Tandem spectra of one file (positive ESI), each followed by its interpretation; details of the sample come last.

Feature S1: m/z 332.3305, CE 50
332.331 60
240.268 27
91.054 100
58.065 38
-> Composition C23H42N+; not identified further. Retention time: 57 s.
Assigned peaks: 58.065 C3H8N+; 91.054 C7H7+; 240.268 C16H34N+ (loss of C7H8); 332.331 C23H42N+ precursor

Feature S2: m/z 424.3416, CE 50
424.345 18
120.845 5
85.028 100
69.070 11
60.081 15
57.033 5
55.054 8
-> Composition C25H46NO4+; not identified further. Retention time: 58 s.
Assigned peaks: 55.054 C4H7+; 57.033 C3H5O+; 60.081 C3H10N+; 69.070 C5H9+; 85.028 C4H5O2+; 424.345 C25H46NO4+ precursor

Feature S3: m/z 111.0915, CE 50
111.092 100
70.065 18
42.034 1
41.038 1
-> Composition C6H11N2+; not identified further. Retention time: 58 s.
Assigned peaks: 41.038 C3H5+ (loss of C3H6N2); 42.034 C2H4N+ (loss of C4H7N); 70.065 C4H8N+ (loss of C2H3N); 111.092 C6H11N2+ precursor

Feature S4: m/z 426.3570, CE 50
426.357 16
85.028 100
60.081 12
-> Composition C25H48NO4+; not identified further. Retention time: 58 s.
Assigned peaks: 60.081 C3H10N+; 85.028 C4H5O2+; 426.357 C25H48NO4+ precursor

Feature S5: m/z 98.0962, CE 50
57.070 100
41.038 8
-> Composition C6H12N+; not identified further. Retention time: 58 s.
Assigned peaks: 41.038 C3H5+ (loss of C3H7N); 57.070 C4H9+ (loss of C2H3N)

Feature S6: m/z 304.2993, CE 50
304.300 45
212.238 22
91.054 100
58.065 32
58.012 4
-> Benzododecinium, CCCCCCCCCCCC[N+](C)(C)Cc1ccccc1 or a close isomer (C21H38N, [M]+). Retention time: 58 s.
Possible structures for C21H38N [M]+ (probability): Benzododecinium, CCCCCCCCCCCC[N+](C)(C)Cc1ccccc1, p=0.97; none of these, p=0.03
Assigned peaks: 58.065 C3H8N+; 91.054 C7H7+; 304.300 C21H38N+ precursor

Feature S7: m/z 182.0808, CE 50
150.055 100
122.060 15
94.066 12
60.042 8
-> C9H12NO3+; most likely C9H11NO3 as [M+H]+. No structure assigned. Retention time: 59 s.
Possible structures for C9H11NO3 [M+H]+ (probability): 3-hydroxy-5-(methoxymethyl)-2-methylpyridine-4-carbaldehyde, COCc1cnc(C)c(O)c1C=O, p=0.13; 1-methoxy-6-methyl-1,3-dihydrofuro[3,4-c]pyridin-7-ol, COC1OCc2cnc(C)c(O)c21, p=0.07; none of these, p=0.80
Assigned peaks: 94.066 C6H8N+ (loss of C3H4O3); 122.060 C7H8NO+ (loss of C2H4O2); 150.055 C8H8NO2+ (loss of CH4O)

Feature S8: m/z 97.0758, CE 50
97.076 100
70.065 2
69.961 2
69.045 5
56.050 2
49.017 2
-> Composition C5H9N2+; not identified further. Retention time: 59 s.
Assigned peaks: 56.050 C3H6N+ (loss of C2H3N); 69.045 C3H5N2+ (loss of C2H4); 70.065 C4H8N+ (loss of HCN); 97.076 C5H9N2+ precursor

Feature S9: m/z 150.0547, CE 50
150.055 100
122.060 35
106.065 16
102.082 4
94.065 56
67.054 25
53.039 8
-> Composition C8H8NO2+; not identified further. Class: Pyridines and derivatives. Retention time: 59 s.
Assigned peaks: 53.039 C4H5+ (loss of C4H3NO2); 67.054 C5H7+ (loss of C3HNO2); 94.065 C6H8N+ (loss of C2O2); 106.065 C7H8N+ (loss of CO2); 122.060 C7H8NO+ (loss of CO); 150.055 C8H8NO2+ precursor

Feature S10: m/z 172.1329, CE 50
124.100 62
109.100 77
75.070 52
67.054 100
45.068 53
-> Composition C9H18NO2+; not identified further. Retention time: 60 s.
Assigned peaks: 67.054 C5H7+; 109.100 C8H13+ (loss of CH5NO2)

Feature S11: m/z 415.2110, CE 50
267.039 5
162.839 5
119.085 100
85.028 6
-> Composition C24H31O6+; not identified further. Retention time: 60 s.
Possible structures (probability): Schizandrin, COc1cc2c(c(OC)c1OC)-c1c(cc(OC)c(OC)c1OC)CC(C)(O)C(C)C2 as [M+H-H2O]+, p=0.30; Dimethyldibenzylidene sorbitol, Cc1ccc(C2OC3COC(c4ccc(C)c(C)c4)OC3C(C(O)CO)O2)cc1C as [M+H]+, p=0.04; none of these, p=0.66
Assigned peaks: 85.028 C4H5O2+; 119.085 C9H11+

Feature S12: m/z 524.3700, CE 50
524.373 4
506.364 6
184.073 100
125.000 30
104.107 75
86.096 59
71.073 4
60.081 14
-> Lipid: LPC 18:0 (C26H54NO7P, [M+H]+). Retention time: 61 s.
Assigned peaks: 60.081 C3H10N+; 86.096 C5H12N+; 104.107 C5H14NO+; 125.000 C2H6O4P+; 184.073 C5H15NO4P+; 524.373 C26H55NO7P+ precursor

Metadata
Organism or sample type: Homo sapiens (uninfected)
Acquired on: Thermo Orbitrap Exploris 240
This injection: dose: 41 µM; time: 8 h; material: red blood cells; health: uninfected; chromatography: HILIC; Atlantis Premier BEH Z-HILIC (100 x 2.1mm, 1.7um)
Data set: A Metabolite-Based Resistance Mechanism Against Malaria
